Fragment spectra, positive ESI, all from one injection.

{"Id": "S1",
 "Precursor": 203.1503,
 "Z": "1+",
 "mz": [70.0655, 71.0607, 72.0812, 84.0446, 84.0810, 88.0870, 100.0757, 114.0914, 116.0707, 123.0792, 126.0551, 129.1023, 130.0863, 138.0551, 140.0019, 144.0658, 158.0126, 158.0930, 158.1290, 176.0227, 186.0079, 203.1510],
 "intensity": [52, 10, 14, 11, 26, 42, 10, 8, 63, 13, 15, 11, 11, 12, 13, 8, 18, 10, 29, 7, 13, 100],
 "ion": ["C4H8N+ loss of C4H11N3O2", "C3H7N2+ loss of C5H12N2O2", "C4H10N+ loss of C4H9N3O2", "C4H6NO+ loss of C4H13N3O", "C5H10N+ loss of C3H9N3O2", "C3H10N3+ loss of C5H9NO2", "C5H10NO+ loss of C3H9N3O", "C6H12NO+ loss of C2H7N3O", "C5H10NO2+ loss of C3H9N3", "C6H9N3+•", "", "C6H13N2O+ loss of C2H6N2O", "C6H12NO2+ loss of C2H7N3", "", "", "", "", "C6H12N3O2+ loss of C2H7N", "C7H16N3O+ loss of CH3NO", "", "", "C8H19N4O2+ precursor"]}
Interpretation: Ion C8H19N4O2+, likely [M+H]+ of C8H18N4O2; structure open. Likely class: Carboxylic acids and derivatives. (p = 0.95). Retention time: 0.3 min.
Ranked candidates for C8H18N4O2 [M+H]+: Symmetric dimethylarginine, CN=C(NC)NCCCC(N)C(=O)O 0.48; something else 0.52

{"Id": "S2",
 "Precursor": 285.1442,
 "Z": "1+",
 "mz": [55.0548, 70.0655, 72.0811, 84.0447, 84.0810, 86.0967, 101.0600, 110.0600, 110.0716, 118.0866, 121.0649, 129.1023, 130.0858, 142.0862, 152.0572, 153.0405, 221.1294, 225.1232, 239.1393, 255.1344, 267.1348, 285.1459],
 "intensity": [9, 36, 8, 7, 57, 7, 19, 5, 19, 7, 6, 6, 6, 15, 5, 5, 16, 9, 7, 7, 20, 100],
 "ion": ["C4H7+", "C4H8N+", "C4H10N+", "C4H6NO+", "C5H10N+", "C5H12N+ loss of C8H9NO5", "C5H9O2+ loss of C8H12N2O3", "C6H8NO+ loss of C7H13NO4", "", "C5H12NO2+ loss of C8H9NO3", "C8H9O+ loss of C5H12N2O4", "C6H13N2O+ loss of C7H8O4", "C6H12NO2+ loss of C7H9NO3", "C7H12NO2+ loss of C6H9NO3", "", "", "C12H17N2O2+ loss of CH2O2 + H2O", "C11H17N2O3+ loss of C2H4O2", "C12H19N2O3+ loss of CH2O2", "C12H19N2O4+ loss of CH2O", "C13H19N2O4+ loss of H2O", "C13H21N2O5+ precursor"]}
Interpretation: Ion C13H21N2O5+, likely [M+H]+ of C13H20N2O5; structure open. (p = 0.71). Retention time: 0.4 min.

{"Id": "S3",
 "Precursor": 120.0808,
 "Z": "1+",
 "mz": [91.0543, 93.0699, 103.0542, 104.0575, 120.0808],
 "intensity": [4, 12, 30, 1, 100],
 "ion": ["C7H7+ loss of CH3N", "C7H9+ loss of HCN", "C8H7+ loss of NH3", "", "C8H10N+ precursor"]}
Interpretation: Ion formula C8H10N+; adduct and structure open. May be an in-source fragment. (p = 1.00). Retention time: 0.5 min.

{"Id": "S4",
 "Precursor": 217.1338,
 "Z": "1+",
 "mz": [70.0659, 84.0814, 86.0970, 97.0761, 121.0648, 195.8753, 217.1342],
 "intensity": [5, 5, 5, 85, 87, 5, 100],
 "ion": ["C4H8N+ loss of C9H9NO", "C5H10N+ loss of C8H7NO", "C5H12N+ loss of C8H5NO", "C5H9N2+ loss of C8H8O", "C8H9O+ loss of C5H8N2", "", "C13H17N2O+ precursor"]}
Interpretation: Ion formula probably C13H17N2O+. (p = 0.70). Retention time: 2.2 min.

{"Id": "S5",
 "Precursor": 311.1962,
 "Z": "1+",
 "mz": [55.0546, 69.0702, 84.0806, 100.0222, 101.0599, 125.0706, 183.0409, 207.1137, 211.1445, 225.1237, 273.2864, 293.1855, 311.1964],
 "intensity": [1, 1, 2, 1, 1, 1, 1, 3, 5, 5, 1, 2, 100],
 "ion": ["C4H7+", "C5H9+", "C5H10N+", "", "C5H9O2+", "C6H9N2O+ loss of C10H18O3", "C7H7N2O4+ loss of C9H20", "C11H15N2O2+ loss of C5H12O2", "C11H19N2O2+ loss of C5H8O2", "C11H17N2O3+ loss of C5H10O", "", "C16H25N2O3+ loss of H2O", "C16H27N2O4+ precursor"]}
Interpretation: Ion formula probably C16H27N2O4+. (p = 0.60). Retention time: 2.5 min.

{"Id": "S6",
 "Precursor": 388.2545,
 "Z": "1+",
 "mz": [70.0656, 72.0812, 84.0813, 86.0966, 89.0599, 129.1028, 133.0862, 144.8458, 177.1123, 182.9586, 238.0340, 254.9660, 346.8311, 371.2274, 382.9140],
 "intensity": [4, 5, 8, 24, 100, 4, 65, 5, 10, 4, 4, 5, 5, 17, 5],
 "ion": ["", "", "", "", "C4H9O2+", "", "C6H13O3+", "", "C8H17O4+", "", "", "", "", "C16H35O9+ loss of NH3", ""]}
Interpretation: Ion formula C16H38NO9+; adduct and structure open. (p = 0.99). Retention time: 2.5 min.

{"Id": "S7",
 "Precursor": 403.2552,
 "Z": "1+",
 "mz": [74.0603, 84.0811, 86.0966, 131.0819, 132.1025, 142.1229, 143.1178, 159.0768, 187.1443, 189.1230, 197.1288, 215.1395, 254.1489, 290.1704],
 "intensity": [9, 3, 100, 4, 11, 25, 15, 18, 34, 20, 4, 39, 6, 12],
 "ion": ["C3H8NO+", "", "C5H12N+", "", "C6H14NO2+", "C8H16NO+", "C7H15N2O+", "C6H11N2O3+", "C9H19N2O2+", "C8H17N2O3+", "", "C10H19N2O3+ loss of C8H16N2O3", "", "C12H24N3O5+ loss of C6H11NO"]}
Interpretation: Ion C18H35N4O6+, likely [M+H]+ of C18H34N4O6; structure open. (p = 0.99). Retention time: 2.6 min.

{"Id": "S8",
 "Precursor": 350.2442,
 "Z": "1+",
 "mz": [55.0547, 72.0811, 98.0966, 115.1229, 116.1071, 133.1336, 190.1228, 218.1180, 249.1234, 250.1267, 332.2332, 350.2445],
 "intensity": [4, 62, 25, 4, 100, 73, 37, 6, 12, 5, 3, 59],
 "ion": ["", "C4H10N+", "C6H12N+", "", "C6H14NO+", "C6H17N2O+", "C12H16NO+ loss of C7H16N2O2", "C13H16NO2+ loss of C6H16N2O", "C13H17N2O3+ loss of C6H15N", "", "", "C19H32N3O3+ precursor"]}
Interpretation: Ion C19H32N3O3+, likely [M+H]+ of C19H31N3O3; structure open. Likely class: Carboxylic acids and derivatives. (p = 0.96). Retention time: 2.7 min.

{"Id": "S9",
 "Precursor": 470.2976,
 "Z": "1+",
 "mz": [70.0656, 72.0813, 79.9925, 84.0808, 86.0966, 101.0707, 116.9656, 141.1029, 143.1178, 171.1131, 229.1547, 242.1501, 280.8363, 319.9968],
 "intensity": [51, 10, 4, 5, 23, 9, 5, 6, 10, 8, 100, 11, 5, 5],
 "ion": ["C4H8N+", "C4H10N+", "", "C5H10N+", "C5H12N+", "C4H9N2O+", "", "C7H13N2O+", "C7H15N2O+", "C8H15N2O2+", "C11H21N2O3+", "C11H20N3O3+", "", ""]}
Interpretation: Ion C22H40N5O6+, likely [M+H]+ of C22H39N5O6; structure open. (p = 0.96). Retention time: 3.0 min.

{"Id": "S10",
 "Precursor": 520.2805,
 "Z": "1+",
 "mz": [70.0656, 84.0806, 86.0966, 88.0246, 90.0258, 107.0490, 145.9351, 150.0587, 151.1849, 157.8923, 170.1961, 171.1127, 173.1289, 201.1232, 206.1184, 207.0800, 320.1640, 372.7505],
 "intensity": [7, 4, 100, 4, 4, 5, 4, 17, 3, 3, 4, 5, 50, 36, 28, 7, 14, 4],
 "ion": ["C4H8N+", "", "C5H12N+", "", "", "C7H7O+", "", "C5H12NO2S+", "", "", "", "C8H15N2O2+", "C8H17N2O2+", "C9H17N2O3+", "C12H16NO2+", "", "C13H26N3O4S+", ""]}
Interpretation: Ion C22H42N5O7S+, likely [M+H]+ of C22H41N5O7S; structure open. Likely class: Polypeptides. (p = 0.96). Retention time: 3.0 min.

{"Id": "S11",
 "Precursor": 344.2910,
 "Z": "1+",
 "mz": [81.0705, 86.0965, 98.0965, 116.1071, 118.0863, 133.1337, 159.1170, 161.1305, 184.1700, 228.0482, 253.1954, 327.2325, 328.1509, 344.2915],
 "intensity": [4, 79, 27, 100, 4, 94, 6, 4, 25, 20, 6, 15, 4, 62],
 "ion": ["", "C5H12N+", "C6H12N+", "C6H14NO+", "", "C6H17N2O+", "C12H15+ loss of C6H23N3O3", "", "C11H22NO+ loss of C7H16N2O2", "", "", "", "", "C18H38N3O3+ precursor"]}
Interpretation: Ion C18H38N3O3+, likely [M+H]+ of C18H37N3O3; structure open. (p = 0.92). Retention time: 3.3 min.

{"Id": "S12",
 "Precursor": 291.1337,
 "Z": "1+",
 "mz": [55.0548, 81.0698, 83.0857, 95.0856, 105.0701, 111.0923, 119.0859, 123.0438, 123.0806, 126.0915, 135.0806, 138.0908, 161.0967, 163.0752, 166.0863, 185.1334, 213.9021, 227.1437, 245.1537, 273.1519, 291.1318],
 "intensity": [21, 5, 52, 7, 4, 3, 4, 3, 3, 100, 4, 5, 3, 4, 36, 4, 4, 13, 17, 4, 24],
 "ion": ["C4H7+", "C6H9+", "C6H11+", "C7H11+ loss of C8H8N2O4", "C8H9+ loss of C7H10N2O4", "", "C9H11+ loss of C6H8N2O4", "", "", "C7H12NO+ loss of C8H7NO3", "", "C8H12NO+ loss of C7H7NO3", "", "", "C9H12NO2+ loss of C6H7NO2", "C14H17+ loss of CH2N2O4", "", "", "", "", "C15H19N2O4+ precursor"]}
Interpretation: Ion formula C15H19N2O4+; adduct and structure open. (p = 0.99). Retention time: 3.3 min.

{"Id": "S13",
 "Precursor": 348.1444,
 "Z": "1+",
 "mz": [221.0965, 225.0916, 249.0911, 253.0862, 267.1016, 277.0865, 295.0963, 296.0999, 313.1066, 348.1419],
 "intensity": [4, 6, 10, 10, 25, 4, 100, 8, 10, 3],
 "ion": ["", "C15H13O2+ loss of C3H9NO4", "C17H13O2+ loss of CH9NO4", "C16H13O3+ loss of C2H9NO3", "C17H15O3+ loss of CH7NO3", "", "C18H15O4+ loss of 2 H2O + NH3", "", "C18H17O5+ loss of H2O + NH3", "C18H22NO6+ precursor"]}
Interpretation: Ion formula C18H22NO6+; adduct and structure open. (p = 0.99). Retention time: 3.4 min.

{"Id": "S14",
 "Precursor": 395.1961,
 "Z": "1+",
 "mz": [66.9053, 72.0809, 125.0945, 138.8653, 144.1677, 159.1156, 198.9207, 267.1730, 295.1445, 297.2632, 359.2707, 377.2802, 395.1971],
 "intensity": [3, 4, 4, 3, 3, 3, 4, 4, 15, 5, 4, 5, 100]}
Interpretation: No confident match or formula. Retention time: 3.5 min.

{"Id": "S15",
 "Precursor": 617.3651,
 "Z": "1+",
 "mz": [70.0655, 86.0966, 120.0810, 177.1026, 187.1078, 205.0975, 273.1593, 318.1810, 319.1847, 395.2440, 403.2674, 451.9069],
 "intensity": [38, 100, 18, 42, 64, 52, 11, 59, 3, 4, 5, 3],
 "ion": ["C4H8N+", "C5H12N+", "C8H10N+", "C10H13N2O+", "C8H15N2O3+", "C11H13N2O2+", "C16H21N2O2+", "C17H24N3O3+", "", "", "C17H35N6O5+", ""]}
Interpretation: Ion C31H49N6O7+, likely [M+H]+ of C31H48N6O7; structure open. (p = 0.96). Retention time: 3.6 min.

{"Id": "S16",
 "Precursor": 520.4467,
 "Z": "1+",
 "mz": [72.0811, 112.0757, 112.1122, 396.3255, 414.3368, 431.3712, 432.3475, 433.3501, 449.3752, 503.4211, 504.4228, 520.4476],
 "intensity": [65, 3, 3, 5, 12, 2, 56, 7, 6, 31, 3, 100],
 "ion": ["C4H10N+", "C6H10NO+", "C7H14N+", "", "", "", "C27H46NO3+ loss of C4H12N2", "", "C27H49N2O3+ loss of C4H9N", "C31H55N2O3+ loss of NH3", "", "C31H58N3O3+ precursor"]}
Interpretation: Ion C31H58N3O3+, likely [M+H]+ of C31H57N3O3; structure open. (p = 0.99). Retention time: 3.7 min.
Ranked candidates for C31H57N3O3 [M+H]+: CC(CCC(=O)NCCCNCCCCN)C1CCC2C3CC(O)C4CC(O)CCC4(C)C3CCC12C (in silico) 0.13; CC(CCC(=O)NCCCCNCCCN)C1CCC2C3CCC4CC(O)CCC4(C)C3CC(O)C12C (in silico) 0.06; CC(CCC(=O)NCCCNCCCCN)C1CCC2C3C(O)CC4CC(O)CCC4(C)C3CCC12C (in silico) 0.03; something else 0.78

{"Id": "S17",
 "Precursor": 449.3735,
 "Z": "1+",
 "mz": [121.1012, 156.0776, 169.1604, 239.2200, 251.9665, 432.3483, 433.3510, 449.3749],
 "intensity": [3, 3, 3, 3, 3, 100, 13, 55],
 "ion": ["", "", "", "", "", "C27H46NO3+ loss of NH3", "", "C27H49N2O3+ precursor"]}
Interpretation: Ion formula C27H49N2O3+; adduct and structure open. (p = 0.97). Retention time: 3.9 min.

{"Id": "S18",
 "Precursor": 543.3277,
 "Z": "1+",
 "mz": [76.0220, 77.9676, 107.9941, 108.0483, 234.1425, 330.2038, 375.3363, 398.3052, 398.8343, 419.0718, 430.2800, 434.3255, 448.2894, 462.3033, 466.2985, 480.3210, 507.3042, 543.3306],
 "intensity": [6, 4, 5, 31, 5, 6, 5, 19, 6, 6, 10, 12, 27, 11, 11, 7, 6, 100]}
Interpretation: Not annotated. Retention time: 3.9 min.

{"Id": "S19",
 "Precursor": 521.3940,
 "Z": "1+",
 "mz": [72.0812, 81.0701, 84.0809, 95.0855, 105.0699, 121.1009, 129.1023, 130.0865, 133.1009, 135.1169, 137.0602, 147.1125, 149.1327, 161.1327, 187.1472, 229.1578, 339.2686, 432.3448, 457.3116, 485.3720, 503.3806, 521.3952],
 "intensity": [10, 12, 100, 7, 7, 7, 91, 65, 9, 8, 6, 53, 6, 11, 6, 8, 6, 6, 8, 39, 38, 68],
 "ion": ["C4H10N+", "C6H9+", "C5H10N+", "C7H11+", "C8H9+", "C9H13+", "C6H13N2O+", "C6H12NO2+", "C10H13+", "C10H15+", "C8H9O2+", "C6H15N2O2+", "C11H17+", "C12H17+", "", "", "", "", "", "C30H49N2O3+ loss of 2 H2O", "", "C30H53N2O5+ precursor"]}
Interpretation: Ion C30H53N2O5+, likely [M+H]+ of C30H52N2O5; structure open. Likely class: Steroids and steroid derivatives. (p = 0.95). Retention time: 4.0 min.

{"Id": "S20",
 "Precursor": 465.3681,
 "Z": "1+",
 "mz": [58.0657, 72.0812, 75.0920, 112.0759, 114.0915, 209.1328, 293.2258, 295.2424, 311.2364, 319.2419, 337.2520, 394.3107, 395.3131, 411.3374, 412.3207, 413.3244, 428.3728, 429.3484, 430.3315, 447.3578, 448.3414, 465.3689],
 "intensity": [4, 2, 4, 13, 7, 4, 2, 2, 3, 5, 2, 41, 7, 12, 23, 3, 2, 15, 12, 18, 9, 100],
 "ion": ["C3H8N+", "", "C3H11N2+", "C6H10NO+", "C6H12NO+", "C16H17+", "", "", "", "C24H31+ loss of C3H18N2O4", "C24H33O+ loss of C3H16N2O3", "C27H40NO+ loss of H9NO3", "", "C27H43N2O+ loss of 3 H2O", "C27H42NO2+ loss of 2 H2O + NH3", "", "", "", "C27H44NO3+ loss of H2O + NH3", "", "C27H46NO4+ loss of NH3", "C27H49N2O4+ precursor"]}
Interpretation: C27H48N2O4, [M+H]+: 1,3-diaminopropane-CA or an isomer (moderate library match). CC(CCC(=O)NCCCN)C1CCC2C3C(O)CC4CC(O)CCC4(C)C3CC(O)C12C. Retention time: 4.0 min.

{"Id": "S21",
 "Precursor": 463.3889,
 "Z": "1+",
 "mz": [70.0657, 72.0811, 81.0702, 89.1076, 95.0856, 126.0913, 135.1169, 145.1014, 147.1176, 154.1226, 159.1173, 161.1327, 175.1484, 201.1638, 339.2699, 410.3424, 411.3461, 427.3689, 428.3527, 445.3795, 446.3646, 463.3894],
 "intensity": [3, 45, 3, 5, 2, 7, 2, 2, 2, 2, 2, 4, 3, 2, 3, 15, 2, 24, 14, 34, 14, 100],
 "ion": ["C4H8N+", "C4H10N+", "C6H9+", "C4H13N2+", "C7H11+", "C7H12NO+", "C10H15+", "", "C11H15+", "C9H16NO+", "C12H15+", "C12H17+", "C13H19+", "C15H21+", "", "C28H44NO+ loss of 2 H2O + NH3", "", "C28H47N2O+ loss of 2 H2O", "C28H46NO2+ loss of H2O + NH3", "C28H49N2O2+ loss of H2O", "C28H48NO3+ loss of NH3", "C28H51N2O3+ precursor"]}
Interpretation: Ion C28H51N2O3+, likely [M+H]+ of C28H50N2O3; structure open. (p = 0.96). Retention time: 4.0 min.

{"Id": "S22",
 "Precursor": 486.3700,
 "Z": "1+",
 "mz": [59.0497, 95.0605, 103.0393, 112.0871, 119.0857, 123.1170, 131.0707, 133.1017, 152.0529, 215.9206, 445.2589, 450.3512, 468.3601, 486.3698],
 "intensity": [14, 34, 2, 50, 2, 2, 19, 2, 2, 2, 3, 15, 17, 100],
 "ion": ["C3H7O+", "C5H7N2+", "", "C5H10N3+", "", "", "C6H11O3+", "C10H13+", "", "", "", "", "C29H46N3O2+ loss of H2O", "C29H48N3O3+ precursor"]}
Interpretation: Ion C29H48N3O3+, likely [M+H]+ of C29H47N3O3; structure open. (p = 0.93). Retention time: 4.1 min.
Ranked candidates for C29H47N3O3 [M+H]+: CC(CCC(=O)NCCc1cnc[nH]1)C1CCC2C3CC(O)C4CC(O)CCC4(C)C3CCC12C (in silico) 0.10; something else 0.90

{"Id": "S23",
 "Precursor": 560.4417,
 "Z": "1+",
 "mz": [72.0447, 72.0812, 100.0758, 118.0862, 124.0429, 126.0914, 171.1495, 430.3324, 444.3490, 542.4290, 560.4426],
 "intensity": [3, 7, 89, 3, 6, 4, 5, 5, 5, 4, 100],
 "ion": ["C3H6NO+", "C4H10N+", "C5H10NO+", "", "", "C7H12NO+", "C9H19N2O+", "C27H44NO3+ loss of C6H14N2O", "C28H46NO3+ loss of C5H12N2O", "", "C33H58N3O4+ precursor"]}
Interpretation: Level 3: related to the [M+H]+ ion of N-acetyl-spermidine-CDCA, CC(=O)NCCCCNCCCNC(=O)CCC(C)C1CCC2C3C(O)CC4CC(O)CCC4(C)C3CCC12C, with -H2 (-2.0157 Da). Likely C33H57N3O4, observed as [M+H]+. Suggests two fewer hydrogens (one more ring or double bond). Treat the relationship as a lead only. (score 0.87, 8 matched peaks). Retention time: 4.1 min.

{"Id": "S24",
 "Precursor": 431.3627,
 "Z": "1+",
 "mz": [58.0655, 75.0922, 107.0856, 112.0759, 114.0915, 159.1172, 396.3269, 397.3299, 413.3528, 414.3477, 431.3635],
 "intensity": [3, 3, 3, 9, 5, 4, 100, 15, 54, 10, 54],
 "ion": ["", "", "", "C6H10NO+", "C6H12NO+", "C12H15+", "C27H42NO+ loss of H2O + NH3", "", "C27H45N2O+ loss of H2O", "", "C27H47N2O2+ precursor"]}
Interpretation: Ion C27H47N2O2+, likely [M+H]+ of C27H46N2O2; structure open. (p = 0.75). Retention time: 4.2 min.
Ranked candidates for C27H46N2O2 [M+H]+: Solanocapsine, CC1CNC2C(C)C3C(CC4C5CCC6CC(N)CCC6(C)C5CCC43C)OC2(O)C1 0.30; CC1CNC2CC3C(CC4(C)C5CCC6CC(N)CCC6(C)C5CCC34C)OC2(O)C1 0.08; CC1CNC(C(C)C2C(O)CC3C4CCC5CC(N)C=CC5(C)C4CCC32C)C(O)C1 (in silico) 0.04; something else 0.58

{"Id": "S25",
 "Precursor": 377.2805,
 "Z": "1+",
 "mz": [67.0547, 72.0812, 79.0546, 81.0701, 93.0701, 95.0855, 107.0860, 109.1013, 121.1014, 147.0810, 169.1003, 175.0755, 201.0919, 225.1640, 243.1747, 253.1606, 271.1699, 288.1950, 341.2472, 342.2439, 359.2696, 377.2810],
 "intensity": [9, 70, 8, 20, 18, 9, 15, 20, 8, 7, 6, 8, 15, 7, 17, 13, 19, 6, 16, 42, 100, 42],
 "ion": ["C5H7+", "C4H10N+", "C6H7+", "C6H9+", "C7H9+", "C7H11+", "C8H11+", "C8H13+", "C9H13+", "C10H11O+", "", "C11H11O2+", "C13H13O2+ loss of C9H24N2O", "", "C17H23O+ loss of C5H14N2O2", "", "", "C18H26NO2+ loss of C4H11NO", "", "C22H32NO2+ loss of H2O + NH3", "C22H35N2O2+ loss of H2O", "C22H37N2O3+ precursor"]}
Interpretation: Ion C22H37N2O3+, likely [M+H]+ of C22H36N2O3; structure open. (p = 0.92). Retention time: 4.3 min.

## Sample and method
Source: Rattus norvegicus
Acquired on: Q Exactive
Preparation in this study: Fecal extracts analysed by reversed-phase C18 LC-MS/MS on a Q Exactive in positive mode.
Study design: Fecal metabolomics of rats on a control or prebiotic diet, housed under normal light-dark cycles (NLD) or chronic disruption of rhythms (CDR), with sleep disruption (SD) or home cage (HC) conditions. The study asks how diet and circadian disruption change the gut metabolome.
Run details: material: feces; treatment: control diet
Dataset: ONR Primary - Rat - fecal
